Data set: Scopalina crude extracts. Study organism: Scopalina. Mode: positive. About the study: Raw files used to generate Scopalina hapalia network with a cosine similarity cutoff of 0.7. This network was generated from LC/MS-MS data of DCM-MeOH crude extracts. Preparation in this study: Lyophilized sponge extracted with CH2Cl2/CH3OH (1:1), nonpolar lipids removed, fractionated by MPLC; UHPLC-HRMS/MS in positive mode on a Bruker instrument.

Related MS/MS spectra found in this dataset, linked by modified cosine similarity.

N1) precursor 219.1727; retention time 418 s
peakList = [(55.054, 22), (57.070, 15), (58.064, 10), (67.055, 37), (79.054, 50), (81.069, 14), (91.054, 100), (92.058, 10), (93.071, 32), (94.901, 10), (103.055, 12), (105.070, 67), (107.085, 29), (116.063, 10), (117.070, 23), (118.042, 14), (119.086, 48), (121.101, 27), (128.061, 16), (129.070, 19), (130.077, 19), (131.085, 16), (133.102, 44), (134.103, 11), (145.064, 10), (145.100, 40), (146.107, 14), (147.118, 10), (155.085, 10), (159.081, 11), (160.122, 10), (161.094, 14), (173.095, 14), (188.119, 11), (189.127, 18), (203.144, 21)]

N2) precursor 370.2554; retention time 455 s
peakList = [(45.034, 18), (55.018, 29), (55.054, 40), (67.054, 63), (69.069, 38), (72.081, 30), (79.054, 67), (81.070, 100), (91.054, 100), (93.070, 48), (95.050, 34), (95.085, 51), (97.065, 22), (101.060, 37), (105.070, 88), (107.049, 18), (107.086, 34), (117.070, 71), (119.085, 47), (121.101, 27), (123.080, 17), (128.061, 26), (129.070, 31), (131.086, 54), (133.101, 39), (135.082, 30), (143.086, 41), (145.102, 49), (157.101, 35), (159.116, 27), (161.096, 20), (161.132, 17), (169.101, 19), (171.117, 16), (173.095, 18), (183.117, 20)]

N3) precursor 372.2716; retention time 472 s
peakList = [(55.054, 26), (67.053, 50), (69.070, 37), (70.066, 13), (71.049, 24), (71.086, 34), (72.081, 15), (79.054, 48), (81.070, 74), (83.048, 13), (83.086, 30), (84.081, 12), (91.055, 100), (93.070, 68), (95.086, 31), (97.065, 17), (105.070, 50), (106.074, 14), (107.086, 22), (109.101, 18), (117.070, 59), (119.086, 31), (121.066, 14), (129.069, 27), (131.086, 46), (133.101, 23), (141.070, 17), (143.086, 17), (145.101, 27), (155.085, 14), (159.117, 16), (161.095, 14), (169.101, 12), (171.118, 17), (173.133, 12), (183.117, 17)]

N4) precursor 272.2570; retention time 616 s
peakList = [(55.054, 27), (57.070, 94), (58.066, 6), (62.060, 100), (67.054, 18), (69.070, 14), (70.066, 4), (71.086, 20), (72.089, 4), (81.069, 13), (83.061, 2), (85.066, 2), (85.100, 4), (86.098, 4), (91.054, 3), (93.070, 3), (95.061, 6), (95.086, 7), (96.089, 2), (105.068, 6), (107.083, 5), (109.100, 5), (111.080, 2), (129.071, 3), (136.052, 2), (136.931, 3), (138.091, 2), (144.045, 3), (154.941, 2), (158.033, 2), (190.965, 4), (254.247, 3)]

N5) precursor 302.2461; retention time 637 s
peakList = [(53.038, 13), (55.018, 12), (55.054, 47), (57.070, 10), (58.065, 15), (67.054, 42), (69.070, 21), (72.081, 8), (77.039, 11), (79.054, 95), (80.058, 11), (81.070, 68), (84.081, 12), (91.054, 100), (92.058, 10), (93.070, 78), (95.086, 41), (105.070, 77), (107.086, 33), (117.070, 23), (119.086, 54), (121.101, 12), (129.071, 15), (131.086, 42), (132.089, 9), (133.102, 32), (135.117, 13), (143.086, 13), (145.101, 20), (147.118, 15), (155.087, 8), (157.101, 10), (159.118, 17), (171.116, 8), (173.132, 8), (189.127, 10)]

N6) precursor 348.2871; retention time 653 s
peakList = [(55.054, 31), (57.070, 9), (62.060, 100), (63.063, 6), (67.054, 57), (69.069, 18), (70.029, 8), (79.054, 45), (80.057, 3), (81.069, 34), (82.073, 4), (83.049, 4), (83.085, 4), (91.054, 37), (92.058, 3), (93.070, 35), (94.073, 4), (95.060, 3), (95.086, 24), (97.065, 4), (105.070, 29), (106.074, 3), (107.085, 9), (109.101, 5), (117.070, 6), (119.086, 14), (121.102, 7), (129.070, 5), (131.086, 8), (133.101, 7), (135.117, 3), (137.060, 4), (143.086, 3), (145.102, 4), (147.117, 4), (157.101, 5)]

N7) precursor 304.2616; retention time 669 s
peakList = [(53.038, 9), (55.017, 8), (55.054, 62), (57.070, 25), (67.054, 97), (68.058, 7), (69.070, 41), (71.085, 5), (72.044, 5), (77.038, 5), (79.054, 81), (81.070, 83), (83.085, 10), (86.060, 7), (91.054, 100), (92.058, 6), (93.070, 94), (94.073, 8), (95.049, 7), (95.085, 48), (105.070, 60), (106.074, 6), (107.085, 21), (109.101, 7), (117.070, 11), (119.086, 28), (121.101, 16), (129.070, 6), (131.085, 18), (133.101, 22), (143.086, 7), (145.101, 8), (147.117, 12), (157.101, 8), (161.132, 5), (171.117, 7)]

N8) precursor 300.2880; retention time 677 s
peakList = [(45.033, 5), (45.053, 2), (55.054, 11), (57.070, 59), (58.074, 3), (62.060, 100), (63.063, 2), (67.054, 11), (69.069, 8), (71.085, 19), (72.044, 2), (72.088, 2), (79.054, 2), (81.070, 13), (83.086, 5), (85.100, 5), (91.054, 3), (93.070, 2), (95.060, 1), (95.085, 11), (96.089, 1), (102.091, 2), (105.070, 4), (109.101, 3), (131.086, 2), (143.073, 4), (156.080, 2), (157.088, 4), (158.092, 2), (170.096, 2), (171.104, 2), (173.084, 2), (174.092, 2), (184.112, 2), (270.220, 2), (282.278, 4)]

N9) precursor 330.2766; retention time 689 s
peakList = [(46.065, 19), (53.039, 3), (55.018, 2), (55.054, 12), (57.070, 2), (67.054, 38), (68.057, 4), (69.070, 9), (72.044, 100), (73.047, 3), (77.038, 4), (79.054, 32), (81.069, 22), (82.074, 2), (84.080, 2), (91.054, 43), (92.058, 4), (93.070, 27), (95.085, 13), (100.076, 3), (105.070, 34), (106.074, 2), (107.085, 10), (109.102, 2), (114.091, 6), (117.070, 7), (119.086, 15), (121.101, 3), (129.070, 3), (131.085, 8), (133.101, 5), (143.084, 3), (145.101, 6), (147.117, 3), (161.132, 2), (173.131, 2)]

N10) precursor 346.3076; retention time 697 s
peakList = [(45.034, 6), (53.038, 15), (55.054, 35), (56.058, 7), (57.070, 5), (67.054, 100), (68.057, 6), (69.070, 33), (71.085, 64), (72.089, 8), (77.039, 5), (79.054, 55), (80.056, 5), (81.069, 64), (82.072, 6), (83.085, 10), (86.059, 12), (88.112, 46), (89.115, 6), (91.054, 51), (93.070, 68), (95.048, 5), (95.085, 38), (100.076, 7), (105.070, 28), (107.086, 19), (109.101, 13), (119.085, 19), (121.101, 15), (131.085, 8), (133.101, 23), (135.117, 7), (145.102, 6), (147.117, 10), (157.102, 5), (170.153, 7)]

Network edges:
N6 = N7 +C2H4O (44.026)
N6 = N10 +O -CH2 (1.979)
N6 = N8 +C4 (47.999)
N7 = N5 +H2 (2.015)
N9 = N7 +C2H2 (26.015)
N8 = N4 +C2H4 (28.031)
N2 = N5 +H4O4 (68.009)
N3 = N5 +H6O4 (70.026)
N5 = N1 +C5H9N (83.073)

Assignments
N6: Assigned ions: 93.070 C7H9+, 91.054 C7H7+, 81.069 C6H9+, 79.054 C6H7+, 67.054 C5H7+, 62.060 C2H8NO+. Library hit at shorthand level: NAE 20:4 | C22H37NO2 | [M+H]+.
N7: Ion formula C20H34NO+; adduct and structure open.
N10: Assigned ions: 93.070 C7H9+, 71.085 C5H11+, 67.054 C5H7+. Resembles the [M+H]+ spectrum of *NCCCCC with * = one 22:4 acyl chain (m/z 402.3730); the precursor differs by -C4H8. Ion C23H40NO+, neutral C23H39NO. Likely change: C4H8 fewer (shorter chain). The link is tentative.
N8: NAE 16:0, C18H37NO2, [M+H]+; N-acylethanolamine by its class-specific fragments. Branching and the place of the chain on the backbone are not determined.
N5: Ion formula C20H32NO+; adduct and structure open.
N9: Ion formula C22H36NO+; adduct and structure open.
N4: Fragment formulas: 71.086 C5H11+, 69.070 C5H9+, 67.054 C5H7+, 62.060 C2H8NO+, 57.070 C4H9+, 55.054 C4H7+. Lipid: NAE 14:0 (C16H33NO2, [M+H]+). Branching and the place of the chain on the backbone are not determined.
N2: Ion formula C20H36NO5+; adduct and structure open.
N3: Ion C20H38NO5+, likely [M+NH4]+ of C20H34O5; structure open.
N1: Ion formula C15H23O+; adduct and structure open.
